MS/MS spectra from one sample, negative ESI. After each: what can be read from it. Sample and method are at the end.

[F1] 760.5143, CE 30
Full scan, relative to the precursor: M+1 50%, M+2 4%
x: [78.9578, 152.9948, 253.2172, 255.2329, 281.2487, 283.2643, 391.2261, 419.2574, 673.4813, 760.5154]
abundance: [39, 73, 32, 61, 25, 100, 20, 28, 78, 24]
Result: Lipid: PS 34:1 (C40H76NO10P, [M-H]-). Only the total of carbons and double bonds is known. It comes off at 272 s.
Peak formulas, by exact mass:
  m/z 760.5154 C40H75NO10P- precursor
  m/z 673.4813 C37H70O8P- loss of C3H5NO2
  m/z 419.2574 C21H40O6P-
  m/z 391.2261 C19H36O6P-
  m/z 283.2643 C18H35O2-
  m/z 281.2487 C18H33O2-
  m/z 255.2329 C16H31O2-
  m/z 253.2172 C16H29O2-
  m/z 152.9948 C3H6O5P-

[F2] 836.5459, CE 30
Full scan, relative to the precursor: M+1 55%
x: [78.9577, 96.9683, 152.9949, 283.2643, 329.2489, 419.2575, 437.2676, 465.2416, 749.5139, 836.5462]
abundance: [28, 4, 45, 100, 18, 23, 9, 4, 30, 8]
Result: phosphatidylserine; PS 18:0_22:5; C46H80NO10P; [M-H]-. Double-bond positions are not determined. It comes off at 273 s.
Peak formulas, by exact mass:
  m/z 836.5462 C46H79NO10P- precursor
  m/z 749.5139 C43H74O8P- loss of C3H5NO2
  m/z 437.2676 C21H42O7P-
  m/z 419.2575 C21H40O6P-
  m/z 329.2489 C22H33O2-
  m/z 283.2643 C18H35O2-
  m/z 152.9949 C3H6O5P-

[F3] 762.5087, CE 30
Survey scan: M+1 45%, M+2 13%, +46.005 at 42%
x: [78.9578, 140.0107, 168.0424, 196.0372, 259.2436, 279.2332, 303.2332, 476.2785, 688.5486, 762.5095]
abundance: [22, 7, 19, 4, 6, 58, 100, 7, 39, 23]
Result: [M-H]- of PE 18:2_20:4, C43H74NO8P (rule-based lipid annotation). It comes off at 275 s.
Peak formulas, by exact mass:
  m/z 762.5095 C43H73NO8P- precursor
  m/z 476.2785 C23H43NO7P-
  m/z 303.2332 C20H31O2-
  m/z 279.2332 C18H31O2-
  m/z 259.2436 C19H31-
  m/z 168.0424 C4H11NO4P-

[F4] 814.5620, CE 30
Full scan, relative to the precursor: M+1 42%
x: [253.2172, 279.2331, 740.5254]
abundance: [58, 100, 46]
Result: Level 3: PC 16:1_18:2 | C42H78NO8P | [M+CH3COO]-. Double-bond positions are not determined. It comes off at 266 s.
Peak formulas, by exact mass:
  m/z 740.5254 C41H75NO8P- loss of C3H6O2
  m/z 279.2331 C18H31O2-
  m/z 253.2172 C16H29O2-

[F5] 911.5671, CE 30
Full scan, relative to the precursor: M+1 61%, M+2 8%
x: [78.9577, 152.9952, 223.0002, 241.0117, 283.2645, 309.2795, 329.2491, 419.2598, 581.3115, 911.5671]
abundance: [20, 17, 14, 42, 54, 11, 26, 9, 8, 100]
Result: phosphatidylinositol; PI 18:0_22:5; C49H85O13P; [M-H]-. It comes off at 267 s.
Peak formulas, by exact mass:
  m/z 911.5671 C49H84O13P- precursor
  m/z 419.2598 C28H35O3-
  m/z 329.2491 C22H33O2-
  m/z 309.2795 C20H37O2-
  m/z 283.2645 C18H35O2-
  m/z 241.0117 C6H10O8P-
  m/z 152.9952 C3H6O5P-

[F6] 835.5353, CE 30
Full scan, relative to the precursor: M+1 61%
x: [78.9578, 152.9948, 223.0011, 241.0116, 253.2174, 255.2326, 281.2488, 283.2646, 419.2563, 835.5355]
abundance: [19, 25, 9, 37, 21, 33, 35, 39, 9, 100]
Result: [M-H]- of PI 34:1, C43H81O13P (rule-based lipid annotation). It comes off at 265 s.
Peak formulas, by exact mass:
  m/z 835.5355 C43H80O13P- precursor
  m/z 419.2563 C21H40O6P-
  m/z 283.2646 C18H35O2-
  m/z 281.2488 C18H33O2-
  m/z 255.2326 C16H31O2-
  m/z 253.2174 C16H29O2-
  m/z 241.0116 C6H10O8P-
  m/z 223.0011 C6H8O7P-

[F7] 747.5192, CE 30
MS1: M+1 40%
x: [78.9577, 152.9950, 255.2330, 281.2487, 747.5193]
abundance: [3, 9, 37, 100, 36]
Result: Head-group and chain ions give phosphatidylglycerol (or its isomer BMP): PG 16:0_18:1, C40H77O10P, [M-H]-. Chain lengths come from the fragments; sn-positions and double-bond positions are open. It comes off at 268 s.
Peak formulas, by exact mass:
  m/z 747.5193 C40H76O10P- precursor
  m/z 281.2487 C18H33O2-
  m/z 255.2330 C16H31O2-
  m/z 152.9950 C3H6O5P-

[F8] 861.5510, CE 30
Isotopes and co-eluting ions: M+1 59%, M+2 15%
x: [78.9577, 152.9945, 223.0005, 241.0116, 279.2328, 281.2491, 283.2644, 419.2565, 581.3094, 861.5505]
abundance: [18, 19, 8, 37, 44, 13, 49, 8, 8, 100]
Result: Level 3: PI 18:0_18:2 | C45H83O13P | [M-H]-. It comes off at 274 s.
Peak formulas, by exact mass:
  m/z 861.5505 C45H82O13P- precursor
  m/z 581.3094 C27H50O11P-
  m/z 419.2565 C21H40O6P-
  m/z 283.2644 C18H35O2-
  m/z 281.2491 C18H33O2-
  m/z 279.2328 C18H31O2-
  m/z 241.0116 C6H10O8P-
  m/z 223.0005 C6H8O7P-

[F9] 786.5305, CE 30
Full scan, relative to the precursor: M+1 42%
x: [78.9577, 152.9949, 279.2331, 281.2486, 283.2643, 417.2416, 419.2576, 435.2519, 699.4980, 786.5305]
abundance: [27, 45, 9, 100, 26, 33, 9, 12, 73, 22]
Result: phosphatidylserine; PS 18:1_18:1; C42H78NO10P; [M-H]-. Double-bond positions are not determined. It comes off at 272 s.
Peak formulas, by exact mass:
  m/z 786.5305 C42H77NO10P- precursor
  m/z 699.4980 C39H72O8P- loss of C3H5NO2
  m/z 435.2519 C21H40O7P-
  m/z 419.2576 C21H40O6P-
  m/z 417.2416 C21H38O6P-
  m/z 283.2643 C18H35O2-
  m/z 281.2486 C18H33O2-
  m/z 279.2331 C18H31O2-
  m/z 152.9949 C3H6O5P-

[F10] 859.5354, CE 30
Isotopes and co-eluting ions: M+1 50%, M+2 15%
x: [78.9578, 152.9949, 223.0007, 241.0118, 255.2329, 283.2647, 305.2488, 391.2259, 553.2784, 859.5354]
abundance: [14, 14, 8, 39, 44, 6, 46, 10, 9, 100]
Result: [M-H]- of PI 16:0_20:3, C45H81O13P (rule-based lipid annotation). Chain lengths come from the fragments; sn-positions and double-bond positions are open. It comes off at 259 s.
Peak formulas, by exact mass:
  m/z 859.5354 C45H80O13P- precursor
  m/z 553.2784 C25H46O11P-
  m/z 391.2259 C19H36O6P-
  m/z 305.2488 C20H33O2-
  m/z 283.2647 C18H35O2-
  m/z 255.2329 C16H31O2-
  m/z 241.0118 C6H10O8P-
  m/z 223.0007 C6H8O7P-
  m/z 152.9949 C3H6O5P-

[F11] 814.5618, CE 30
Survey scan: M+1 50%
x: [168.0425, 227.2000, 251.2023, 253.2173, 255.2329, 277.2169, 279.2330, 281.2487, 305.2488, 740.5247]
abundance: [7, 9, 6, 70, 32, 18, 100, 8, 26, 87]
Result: phosphatidylcholine; PC 16:1_18:2; C42H78NO8P; [M+CH3COO]-. Double-bond positions are not determined. It comes off at 271 s.
Peak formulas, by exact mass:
  m/z 740.5247 C41H75NO8P- loss of C3H6O2
  m/z 305.2488 C20H33O2-
  m/z 281.2487 C18H33O2-
  m/z 279.2330 C18H31O2-
  m/z 277.2169 C18H29O2-
  m/z 255.2329 C16H31O2-
  m/z 253.2173 C16H29O2-
  m/z 251.2023 C16H27O2-
  m/z 168.0425 C4H11NO4P-

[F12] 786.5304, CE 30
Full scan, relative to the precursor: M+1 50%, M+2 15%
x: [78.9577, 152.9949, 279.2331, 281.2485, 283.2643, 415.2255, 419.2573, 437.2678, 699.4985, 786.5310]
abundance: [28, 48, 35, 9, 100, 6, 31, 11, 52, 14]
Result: Head-group and chain ions give phosphatidylserine: PS 18:0_18:2, C42H78NO10P, [M-H]-. It comes off at 274 s.
Peak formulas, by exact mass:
  m/z 786.5310 C42H77NO10P- precursor
  m/z 699.4985 C39H72O8P- loss of C3H5NO2
  m/z 437.2678 C21H42O7P-
  m/z 419.2573 C21H40O6P-
  m/z 415.2255 C21H36O6P-
  m/z 283.2643 C18H35O2-
  m/z 281.2485 C18H33O2-
  m/z 279.2331 C18H31O2-
  m/z 152.9949 C3H6O5P-

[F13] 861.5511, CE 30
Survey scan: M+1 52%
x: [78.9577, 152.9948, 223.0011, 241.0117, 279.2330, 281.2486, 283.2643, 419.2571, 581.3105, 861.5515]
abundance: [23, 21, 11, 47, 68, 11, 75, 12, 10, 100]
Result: Lipid: PI 18:0_18:2 (C45H83O13P, [M-H]-). It comes off at 270 s.
Peak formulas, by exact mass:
  m/z 861.5515 C45H82O13P- precursor
  m/z 581.3105 C27H50O11P-
  m/z 419.2571 C21H40O6P-
  m/z 283.2643 C18H35O2-
  m/z 281.2486 C18H33O2-
  m/z 279.2330 C18H31O2-
  m/z 241.0117 C6H10O8P-
  m/z 223.0011 C6H8O7P-
  m/z 152.9948 C3H6O5P-

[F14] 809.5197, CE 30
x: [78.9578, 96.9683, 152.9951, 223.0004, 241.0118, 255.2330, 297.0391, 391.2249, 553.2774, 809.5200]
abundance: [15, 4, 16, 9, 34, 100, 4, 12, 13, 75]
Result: Head-group and chain ions give phosphatidylinositol: PI 16:0_16:0, C41H79O13P, [M-H]-. It comes off at 261 s.
Peak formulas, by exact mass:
  m/z 809.5200 C41H78O13P- precursor
  m/z 553.2774 C25H46O11P-
  m/z 391.2249 C19H36O6P-
  m/z 255.2330 C16H31O2-
  m/z 241.0118 C6H10O8P-
  m/z 223.0004 C6H8O7P-
  m/z 152.9951 C3H6O5P-

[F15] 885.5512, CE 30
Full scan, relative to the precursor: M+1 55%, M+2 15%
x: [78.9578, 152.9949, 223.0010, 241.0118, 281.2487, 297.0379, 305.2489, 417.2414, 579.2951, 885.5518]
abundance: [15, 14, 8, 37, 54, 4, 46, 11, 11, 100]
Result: PI 18:1_20:3, C47H83O13P, [M-H]-; phosphatidylinositol by its class-specific fragments. It comes off at 262 s.
Peak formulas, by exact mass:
  m/z 885.5518 C47H82O13P- precursor
  m/z 579.2951 C27H48O11P-
  m/z 417.2414 C21H38O6P-
  m/z 305.2489 C20H33O2-
  m/z 297.0379 C9H14O9P-
  m/z 281.2487 C18H33O2-
  m/z 241.0118 C6H10O8P-
  m/z 223.0010 C6H8O7P-
  m/z 152.9949 C3H6O5P-

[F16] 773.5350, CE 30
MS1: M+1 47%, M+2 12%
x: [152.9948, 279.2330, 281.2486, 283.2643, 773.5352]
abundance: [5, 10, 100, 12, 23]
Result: [M-H]- of PG 18:1_18:1, C42H79O10P (rule-based lipid annotation). It comes off at 259 s.
Peak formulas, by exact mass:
  m/z 773.5352 C42H78O10P- precursor
  m/z 283.2643 C18H35O2-
  m/z 281.2486 C18H33O2-
  m/z 279.2330 C18H31O2-
  m/z 152.9948 C3H6O5P-

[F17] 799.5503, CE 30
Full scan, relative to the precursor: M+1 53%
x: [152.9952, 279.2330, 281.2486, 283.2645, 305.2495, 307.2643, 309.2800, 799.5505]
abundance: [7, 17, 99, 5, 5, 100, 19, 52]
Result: Lipid: PG 18:1_20:2 (C44H81O10P, [M-H]-). Double-bond positions are not determined. It comes off at 263 s.
Peak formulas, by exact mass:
  m/z 799.5505 C44H80O10P- precursor
  m/z 309.2800 C20H37O2-
  m/z 307.2643 C20H35O2-
  m/z 305.2495 C20H33O2-
  m/z 283.2645 C18H35O2-
  m/z 281.2486 C18H33O2-
  m/z 279.2330 C18H31O2-
  m/z 152.9952 C3H6O5P-

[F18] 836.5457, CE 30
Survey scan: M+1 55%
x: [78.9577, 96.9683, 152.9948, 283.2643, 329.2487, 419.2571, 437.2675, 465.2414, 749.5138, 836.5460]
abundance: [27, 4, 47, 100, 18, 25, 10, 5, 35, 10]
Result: [M-H]- of PS 18:0_22:5, C46H80NO10P (rule-based lipid annotation). Chain lengths come from the fragments; sn-positions and double-bond positions are open. It comes off at 271 s.
Peak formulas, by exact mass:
  m/z 836.5460 C46H79NO10P- precursor
  m/z 749.5138 C43H74O8P- loss of C3H5NO2
  m/z 465.2414 C25H38O6P-
  m/z 437.2675 C21H42O7P-
  m/z 419.2571 C21H40O6P-
  m/z 329.2487 C22H33O2-
  m/z 283.2643 C18H35O2-
  m/z 152.9948 C3H6O5P-

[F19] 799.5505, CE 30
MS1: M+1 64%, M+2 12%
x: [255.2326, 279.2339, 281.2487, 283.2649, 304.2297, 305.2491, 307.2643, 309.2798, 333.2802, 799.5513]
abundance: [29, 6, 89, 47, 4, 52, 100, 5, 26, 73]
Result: Level 3: PG 38:3 | C44H81O10P | [M-H]-. Sum composition; the individual chains are not resolved. It comes off at 266 s.
Peak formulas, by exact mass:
  m/z 799.5513 C44H80O10P- precursor
  m/z 333.2802 C22H37O2-
  m/z 309.2798 C20H37O2-
  m/z 307.2643 C20H35O2-
  m/z 305.2491 C20H33O2-
  m/z 283.2649 C18H35O2-
  m/z 281.2487 C18H33O2-
  m/z 255.2326 C16H31O2-

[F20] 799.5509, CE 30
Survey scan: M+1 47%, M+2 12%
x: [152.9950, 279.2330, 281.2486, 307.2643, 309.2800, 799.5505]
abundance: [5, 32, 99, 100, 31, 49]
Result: Lipid: PG 18:1_20:2 (C44H81O10P, [M-H]-). It comes off at 260 s.
Peak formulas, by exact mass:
  m/z 799.5505 C44H80O10P- precursor
  m/z 309.2800 C20H37O2-
  m/z 307.2643 C20H35O2-
  m/z 281.2486 C18H33O2-
  m/z 279.2330 C18H31O2-
  m/z 152.9950 C3H6O5P-

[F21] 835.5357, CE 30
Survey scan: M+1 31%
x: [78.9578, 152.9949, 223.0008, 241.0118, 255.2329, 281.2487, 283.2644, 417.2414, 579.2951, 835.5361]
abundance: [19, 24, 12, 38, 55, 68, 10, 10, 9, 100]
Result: Fragments are those of a phosphatidylinositol. Mass fits PI 16:0_18:1, C43H81O13P, as [M-H]-. It comes off at 261 s.
Peak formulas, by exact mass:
  m/z 835.5361 C43H80O13P- precursor
  m/z 579.2951 C27H48O11P-
  m/z 417.2414 C21H38O6P-
  m/z 283.2644 C18H35O2-
  m/z 281.2487 C18H33O2-
  m/z 255.2329 C16H31O2-
  m/z 241.0118 C6H10O8P-
  m/z 223.0008 C6H8O7P-
  m/z 152.9949 C3H6O5P-

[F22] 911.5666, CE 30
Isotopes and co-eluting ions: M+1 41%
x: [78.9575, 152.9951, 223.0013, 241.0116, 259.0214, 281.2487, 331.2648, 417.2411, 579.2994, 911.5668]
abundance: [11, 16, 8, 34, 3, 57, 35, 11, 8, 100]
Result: Lipid: PI 18:1_22:4 (C49H85O13P, [M-H]-). Chain lengths come from the fragments; sn-positions and double-bond positions are open. It comes off at 264 s.
Peak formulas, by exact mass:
  m/z 911.5668 C49H84O13P- precursor
  m/z 417.2411 C21H38O6P-
  m/z 331.2648 C22H35O2-
  m/z 281.2487 C18H33O2-
  m/z 241.0116 C6H10O8P-
  m/z 223.0013 C6H8O7P-
  m/z 152.9951 C3H6O5P-

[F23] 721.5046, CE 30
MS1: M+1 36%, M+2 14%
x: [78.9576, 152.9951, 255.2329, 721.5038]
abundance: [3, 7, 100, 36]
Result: [M-H]- of PG 16:0_16:0, C38H75O10P (rule-based lipid annotation). It comes off at 266 s.
Peak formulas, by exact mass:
  m/z 721.5038 C38H74O10P- precursor
  m/z 255.2329 C16H31O2-
  m/z 152.9951 C3H6O5P-

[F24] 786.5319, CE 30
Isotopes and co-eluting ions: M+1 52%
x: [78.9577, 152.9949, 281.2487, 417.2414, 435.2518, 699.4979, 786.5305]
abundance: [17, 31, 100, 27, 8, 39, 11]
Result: [M-H]- of PS 18:1_18:1, C42H78NO10P (rule-based lipid annotation). It comes off at 269 s.
Peak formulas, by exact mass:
  m/z 786.5305 C42H77NO10P- precursor
  m/z 699.4979 C39H72O8P- loss of C3H5NO2
  m/z 435.2518 C21H40O7P-
  m/z 417.2414 C21H38O6P-
  m/z 281.2487 C18H33O2-
  m/z 152.9949 C3H6O5P-

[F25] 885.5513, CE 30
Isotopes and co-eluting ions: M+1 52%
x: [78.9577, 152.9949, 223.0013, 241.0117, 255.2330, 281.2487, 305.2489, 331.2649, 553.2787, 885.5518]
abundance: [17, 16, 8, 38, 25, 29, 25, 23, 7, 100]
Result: Fragments are those of a phosphatidylinositol. Mass fits PI 38:4, C47H83O13P, as [M-H]-. Only the total of carbons and double bonds is known. It comes off at 260 s.
Peak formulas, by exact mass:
  m/z 885.5518 C47H82O13P- precursor
  m/z 553.2787 C25H46O11P-
  m/z 331.2649 C22H35O2-
  m/z 305.2489 C20H33O2-
  m/z 281.2487 C18H33O2-
  m/z 255.2330 C16H31O2-
  m/z 241.0117 C6H10O8P-
  m/z 223.0013 C6H8O7P-
  m/z 152.9949 C3H6O5P-

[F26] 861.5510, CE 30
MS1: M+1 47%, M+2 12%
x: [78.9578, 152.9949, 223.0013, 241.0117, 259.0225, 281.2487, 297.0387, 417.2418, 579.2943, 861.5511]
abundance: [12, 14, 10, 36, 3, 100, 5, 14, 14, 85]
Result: Lipid: PI 18:1_18:1 (C45H83O13P, [M-H]-). Double-bond positions are not determined. It comes off at 267 s.
Peak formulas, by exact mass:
  m/z 861.5511 C45H82O13P- precursor
  m/z 579.2943 C27H48O11P-
  m/z 417.2418 C21H38O6P-
  m/z 297.0387 C9H14O9P-
  m/z 281.2487 C18H33O2-
  m/z 241.0117 C6H10O8P-
  m/z 223.0013 C6H8O7P-
  m/z 152.9949 C3H6O5P-

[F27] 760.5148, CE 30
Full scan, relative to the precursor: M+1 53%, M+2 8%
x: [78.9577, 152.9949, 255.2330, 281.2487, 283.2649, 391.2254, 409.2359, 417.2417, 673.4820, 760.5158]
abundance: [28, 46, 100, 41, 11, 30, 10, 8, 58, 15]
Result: Head-group and chain ions give phosphatidylserine: PS 16:0_18:1, C40H76NO10P, [M-H]-. Double-bond positions are not determined. It comes off at 267 s.
Peak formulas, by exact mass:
  m/z 760.5158 C40H75NO10P- precursor
  m/z 673.4820 C37H70O8P- loss of C3H5NO2
  m/z 417.2417 C21H38O6P-
  m/z 409.2359 C19H38O7P-
  m/z 391.2254 C19H36O6P-
  m/z 283.2649 C18H35O2-
  m/z 281.2487 C18H33O2-
  m/z 255.2330 C16H31O2-
  m/z 152.9949 C3H6O5P-

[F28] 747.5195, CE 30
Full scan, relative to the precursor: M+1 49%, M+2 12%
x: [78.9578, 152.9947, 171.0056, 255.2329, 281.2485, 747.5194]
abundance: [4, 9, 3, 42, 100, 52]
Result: Fragments are those of a phosphatidylglycerol (or its isomer BMP). Mass fits PG 16:0_18:1, C40H77O10P, as [M-H]-. Chain lengths come from the fragments; sn-positions and double-bond positions are open. It comes off at 273 s.
Peak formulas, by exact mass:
  m/z 747.5194 C40H76O10P- precursor
  m/z 281.2485 C18H33O2-
  m/z 255.2329 C16H31O2-

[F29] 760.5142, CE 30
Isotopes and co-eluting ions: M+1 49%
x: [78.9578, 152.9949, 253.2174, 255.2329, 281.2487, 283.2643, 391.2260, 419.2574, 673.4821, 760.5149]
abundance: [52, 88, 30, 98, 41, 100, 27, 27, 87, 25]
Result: [M-H]- of PS 34:1, C40H76NO10P (rule-based lipid annotation). Only the total of carbons and double bonds is known. It comes off at 270 s.
Peak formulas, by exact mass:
  m/z 760.5149 C40H75NO10P- precursor
  m/z 673.4821 C37H70O8P- loss of C3H5NO2
  m/z 419.2574 C21H40O6P-
  m/z 391.2260 C19H36O6P-
  m/z 283.2643 C18H35O2-
  m/z 281.2487 C18H33O2-
  m/z 255.2329 C16H31O2-
  m/z 253.2174 C16H29O2-
  m/z 152.9949 C3H6O5P-

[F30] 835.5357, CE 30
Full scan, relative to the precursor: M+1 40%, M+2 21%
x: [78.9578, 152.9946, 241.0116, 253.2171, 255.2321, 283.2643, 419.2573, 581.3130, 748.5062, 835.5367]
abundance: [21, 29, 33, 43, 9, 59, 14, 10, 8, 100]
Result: Head-group and chain ions give phosphatidylinositol: PI 16:1_18:0, C43H81O13P, [M-H]-. It comes off at 268 s.
Peak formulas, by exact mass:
  m/z 835.5367 C43H80O13P- precursor
  m/z 419.2573 C21H40O6P-
  m/z 283.2643 C18H35O2-
  m/z 255.2321 C16H31O2-
  m/z 253.2171 C16H29O2-
  m/z 241.0116 C6H10O8P-

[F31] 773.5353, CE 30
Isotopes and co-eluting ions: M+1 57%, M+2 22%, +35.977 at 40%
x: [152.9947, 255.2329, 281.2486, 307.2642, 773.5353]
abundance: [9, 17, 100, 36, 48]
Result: [M-H]- of PG 18:1_18:1, C42H79O10P (rule-based lipid annotation). Double-bond positions are not determined. It comes off at 274 s.
Peak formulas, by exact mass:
  m/z 773.5353 C42H78O10P- precursor
  m/z 307.2642 C20H35O2-
  m/z 281.2486 C18H33O2-
  m/z 255.2329 C16H31O2-

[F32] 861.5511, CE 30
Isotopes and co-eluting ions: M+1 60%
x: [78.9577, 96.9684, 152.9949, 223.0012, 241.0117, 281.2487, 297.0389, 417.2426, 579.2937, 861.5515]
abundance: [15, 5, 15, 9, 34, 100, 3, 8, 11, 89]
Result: PI 18:1_18:1, C45H83O13P, [M-H]-; phosphatidylinositol by its class-specific fragments. Double-bond positions are not determined. It comes off at 264 s.
Peak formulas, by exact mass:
  m/z 861.5515 C45H82O13P- precursor
  m/z 579.2937 C27H48O11P-
  m/z 417.2426 C28H33O3-
  m/z 281.2487 C18H33O2-
  m/z 241.0117 C6H10O8P-
  m/z 223.0012 C6H8O7P-
  m/z 152.9949 C3H6O5P-

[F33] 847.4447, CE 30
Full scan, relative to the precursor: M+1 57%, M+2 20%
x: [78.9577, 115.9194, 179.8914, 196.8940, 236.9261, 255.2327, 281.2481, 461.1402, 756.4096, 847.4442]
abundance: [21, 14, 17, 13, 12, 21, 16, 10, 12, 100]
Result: No confident match or formula. It comes off at 270 s.

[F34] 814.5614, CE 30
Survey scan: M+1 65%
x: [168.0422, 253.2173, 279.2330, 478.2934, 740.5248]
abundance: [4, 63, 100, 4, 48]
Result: phosphatidylcholine; PC 16:1_18:2; C42H78NO8P; [M+CH3COO]-. Double-bond positions are not determined. It comes off at 269 s.
Peak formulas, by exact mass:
  m/z 740.5248 C41H75NO8P- loss of C3H6O2
  m/z 279.2330 C18H31O2-
  m/z 253.2173 C16H29O2-

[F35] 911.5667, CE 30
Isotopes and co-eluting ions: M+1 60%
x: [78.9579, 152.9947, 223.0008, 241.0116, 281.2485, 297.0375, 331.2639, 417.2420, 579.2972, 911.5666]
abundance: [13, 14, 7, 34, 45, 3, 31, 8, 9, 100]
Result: Fragments are those of a phosphatidylinositol. Mass fits PI 18:1_22:4, C49H85O13P, as [M-H]-. Double-bond positions are not determined. It comes off at 261 s.
Peak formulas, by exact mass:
  m/z 911.5666 C49H84O13P- precursor
  m/z 417.2420 C21H38O6P-
  m/z 331.2639 C22H35O2-
  m/z 297.0375 C9H14O9P-
  m/z 281.2485 C18H33O2-
  m/z 241.0116 C6H10O8P-
  m/z 223.0008 C6H8O7P-

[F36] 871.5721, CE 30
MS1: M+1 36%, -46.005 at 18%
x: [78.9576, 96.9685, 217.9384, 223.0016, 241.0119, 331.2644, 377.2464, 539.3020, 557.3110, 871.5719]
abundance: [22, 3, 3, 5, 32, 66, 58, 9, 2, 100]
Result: Composition C47H84O12P-; not identified further. Class: Glycerophospholipids. Confidence 1.00. It comes off at 274 s.
Peak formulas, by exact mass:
  m/z 871.5719 C47H84O12P- precursor
  m/z 377.2464 C19H38O5P-
  m/z 331.2644 C22H35O2-
  m/z 241.0119 C6H10O8P-
  m/z 223.0016 C6H8O7P-

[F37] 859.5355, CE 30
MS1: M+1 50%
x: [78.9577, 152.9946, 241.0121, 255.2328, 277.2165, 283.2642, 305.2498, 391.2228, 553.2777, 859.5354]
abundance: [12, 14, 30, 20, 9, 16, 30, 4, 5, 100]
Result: phosphatidylinositol; PI 36:3; C45H81O13P; [M-H]-. Sum composition; the individual chains are not resolved. It comes off at 262 s.
Peak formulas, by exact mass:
  m/z 859.5354 C45H80O13P- precursor
  m/z 553.2777 C25H46O11P-
  m/z 283.2642 C18H35O2-
  m/z 277.2165 C18H29O2-
  m/z 255.2328 C16H31O2-
  m/z 241.0121 C6H10O8P-

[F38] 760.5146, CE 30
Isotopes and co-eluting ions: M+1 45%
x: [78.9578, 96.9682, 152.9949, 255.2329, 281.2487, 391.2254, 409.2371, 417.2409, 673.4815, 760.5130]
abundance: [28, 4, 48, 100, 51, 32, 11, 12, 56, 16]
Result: Head-group and chain ions give phosphatidylserine: PS 16:0_18:1, C40H76NO10P, [M-H]-. It comes off at 265 s.
Peak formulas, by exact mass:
  m/z 760.5130 C40H75NO10P- precursor
  m/z 673.4815 C37H70O8P- loss of C3H5NO2
  m/z 417.2409 C21H38O6P-
  m/z 409.2371 C19H38O7P-
  m/z 391.2254 C19H36O6P-
  m/z 281.2487 C18H33O2-
  m/z 255.2329 C16H31O2-
  m/z 152.9949 C3H6O5P-

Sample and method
Species: Homo sapiens
Instrument: Thermo Q Exactive HF hybrid Orbitrap
Study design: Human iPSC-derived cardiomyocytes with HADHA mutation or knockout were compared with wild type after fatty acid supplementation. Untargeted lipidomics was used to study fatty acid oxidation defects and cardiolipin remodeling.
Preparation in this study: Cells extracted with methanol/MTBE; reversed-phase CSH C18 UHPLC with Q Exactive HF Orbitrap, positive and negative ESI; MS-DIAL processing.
Time: 6 days
Material: iPSC-derived cardiomyocytes
Method: reversed phase C18, negative mode
Mass range: lowmz
Genotype: HADHA knockout
Treatment: fatty acid supplementation
Title: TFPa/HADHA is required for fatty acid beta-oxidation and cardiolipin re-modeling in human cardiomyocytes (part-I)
